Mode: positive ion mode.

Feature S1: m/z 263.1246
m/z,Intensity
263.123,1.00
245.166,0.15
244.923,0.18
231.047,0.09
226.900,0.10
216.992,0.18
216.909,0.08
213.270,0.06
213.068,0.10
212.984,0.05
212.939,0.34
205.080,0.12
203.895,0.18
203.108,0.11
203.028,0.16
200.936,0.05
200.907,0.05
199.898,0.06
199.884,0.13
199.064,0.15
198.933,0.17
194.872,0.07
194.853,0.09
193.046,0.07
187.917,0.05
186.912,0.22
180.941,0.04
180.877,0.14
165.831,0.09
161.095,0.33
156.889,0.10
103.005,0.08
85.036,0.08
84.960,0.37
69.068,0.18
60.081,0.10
Unknown. Retention time: 540 s.

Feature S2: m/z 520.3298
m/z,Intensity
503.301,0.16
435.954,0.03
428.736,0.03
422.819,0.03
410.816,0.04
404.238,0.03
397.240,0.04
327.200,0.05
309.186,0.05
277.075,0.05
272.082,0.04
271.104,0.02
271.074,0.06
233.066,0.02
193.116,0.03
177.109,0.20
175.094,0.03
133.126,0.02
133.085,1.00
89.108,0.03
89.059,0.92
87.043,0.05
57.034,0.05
Level 3: C22H46O12 | [M+NH4]+ | undecaethylene glycol or isomer | OCCOCCOCCOCCOCCOCCOCCOCCOCCOCCOCCO. Compound class: Organic oxygen compounds / Organooxygen compounds. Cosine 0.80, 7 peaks. Retention time: 525 s.
Peak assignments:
  133.085 = C6H13O3+
  89.059 = C4H9O2+
  87.043 = C4H7O2+

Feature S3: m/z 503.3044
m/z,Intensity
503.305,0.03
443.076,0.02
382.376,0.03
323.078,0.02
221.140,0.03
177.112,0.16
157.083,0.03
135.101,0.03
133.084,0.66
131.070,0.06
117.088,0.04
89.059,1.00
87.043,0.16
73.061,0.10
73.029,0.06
[M+H]+ of undecaethylene glycol (C22H46O12); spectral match. OCCOCCOCCOCCOCCOCCOCCOCCOCCOCCOCCO. Class: Organic oxygen compounds > Organooxygen compounds. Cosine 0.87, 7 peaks. Co-elutes with S2, which gives this ion as a fragment: possibly formed in the source. Retention time: 525 s.
Peak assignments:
  503.305 = C22H47O12+ (precursor)
  177.112 = C8H17O4+
  135.101 = C6H15O3+
  133.084 = C6H13O3+
  131.070 = C6H11O3+
  89.059 = C4H9O2+

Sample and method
Organism or sample type: Mus musculus
MS platform: 6545 Q-TOF LC/MS
Material: bronchoalveolar lavage fluid
Extract: chloroform-methanol-water (1:3:1)
Health: ARDS model
Latitude and longitude as deposited: 40.00 N, 83.02 W
Treatment: sham (no EV treatment)
Study: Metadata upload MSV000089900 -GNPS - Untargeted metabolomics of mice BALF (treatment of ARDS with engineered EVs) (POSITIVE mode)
